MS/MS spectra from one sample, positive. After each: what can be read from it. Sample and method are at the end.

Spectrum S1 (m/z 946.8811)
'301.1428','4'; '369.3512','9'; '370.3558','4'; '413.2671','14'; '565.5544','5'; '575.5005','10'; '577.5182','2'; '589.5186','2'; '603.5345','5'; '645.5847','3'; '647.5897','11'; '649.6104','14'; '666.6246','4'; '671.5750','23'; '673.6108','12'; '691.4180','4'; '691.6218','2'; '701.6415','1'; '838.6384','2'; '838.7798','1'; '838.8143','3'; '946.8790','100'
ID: Level 3: TG 57:2 | C60H112O6 | [M+NH4]+. It comes off at 11.2 min.
Peak formulas, by exact mass: 946.8790 = C60H116NO6+ precursor; 838.8143 = C57H106O3+•; 701.6415 = C46H85O4+; 691.6218 = C44H83O5+; 673.6108 = C44H81O4+; 649.6104 = C42H81O4+; 603.5345 = C39H71O4+; 589.5186 = C38H69O4+; 577.5182 = C37H69O4+; 575.5005 = C37H67O4+; 565.5544 = C37H73O3+; 369.3512 = C27H45+

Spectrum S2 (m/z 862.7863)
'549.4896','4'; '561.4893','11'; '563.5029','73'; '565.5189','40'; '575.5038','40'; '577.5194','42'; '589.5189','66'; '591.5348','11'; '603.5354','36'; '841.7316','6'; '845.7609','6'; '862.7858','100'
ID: triacylglycerol; TG 51:2; C54H100O6; [M+NH4]+. It comes off at 10.5 min.
Peak formulas, by exact mass: 862.7858 = C54H104NO6+ precursor; 845.7609 = C54H101O6+ loss of NH3; 603.5354 = C39H71O4+; 591.5348 = C38H71O4+; 589.5189 = C38H69O4+; 577.5194 = C37H69O4+; 575.5038 = C37H67O4+; 565.5189 = C36H69O4+; 563.5029 = C36H67O4+; 561.4893 = C36H65O4+; 549.4896 = C35H65O4+

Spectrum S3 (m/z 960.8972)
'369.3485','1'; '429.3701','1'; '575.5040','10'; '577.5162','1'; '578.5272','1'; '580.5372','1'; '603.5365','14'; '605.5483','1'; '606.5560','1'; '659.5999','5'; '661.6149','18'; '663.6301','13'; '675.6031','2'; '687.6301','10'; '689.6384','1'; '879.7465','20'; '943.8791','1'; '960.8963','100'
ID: Level 3: TG 58:2 | C61H114O6 | [M+NH4]+. It comes off at 11.3 min.
Peak formulas, by exact mass: 960.8963 = C61H118NO6+ precursor; 687.6301 = C45H83O4+; 663.6301 = C43H83O4+; 661.6149 = C43H81O4+; 659.5999 = C43H79O4+; 605.5483 = C39H73O4+; 603.5365 = C39H71O4+; 577.5162 = C37H69O4+; 575.5040 = C37H67O4+; 429.3701 = C29H49O2+

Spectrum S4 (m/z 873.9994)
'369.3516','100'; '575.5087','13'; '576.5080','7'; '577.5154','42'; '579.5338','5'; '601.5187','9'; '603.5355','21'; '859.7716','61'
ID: Not annotated. It comes off at 10.6 min.

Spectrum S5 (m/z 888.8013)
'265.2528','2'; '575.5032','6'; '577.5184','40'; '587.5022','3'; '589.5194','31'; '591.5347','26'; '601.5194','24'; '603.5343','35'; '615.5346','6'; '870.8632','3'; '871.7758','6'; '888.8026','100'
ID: triacylglycerol; TG 53:3; C56H102O6; [M+NH4]+. It comes off at 10.5 min.
Peak formulas, by exact mass: 888.8026 = C56H106NO6+ precursor; 871.7758 = C56H103O6+ loss of NH3; 615.5346 = C40H71O4+; 603.5343 = C39H71O4+; 601.5194 = C39H69O4+; 591.5347 = C38H71O4+; 589.5194 = C38H69O4+; 587.5022 = C38H67O4+; 577.5184 = C37H69O4+; 575.5032 = C37H67O4+; 265.2528 = C18H33O+

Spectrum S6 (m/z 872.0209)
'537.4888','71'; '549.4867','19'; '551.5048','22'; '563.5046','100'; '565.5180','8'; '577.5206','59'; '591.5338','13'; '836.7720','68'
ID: No annotation. It comes off at 10.4 min.

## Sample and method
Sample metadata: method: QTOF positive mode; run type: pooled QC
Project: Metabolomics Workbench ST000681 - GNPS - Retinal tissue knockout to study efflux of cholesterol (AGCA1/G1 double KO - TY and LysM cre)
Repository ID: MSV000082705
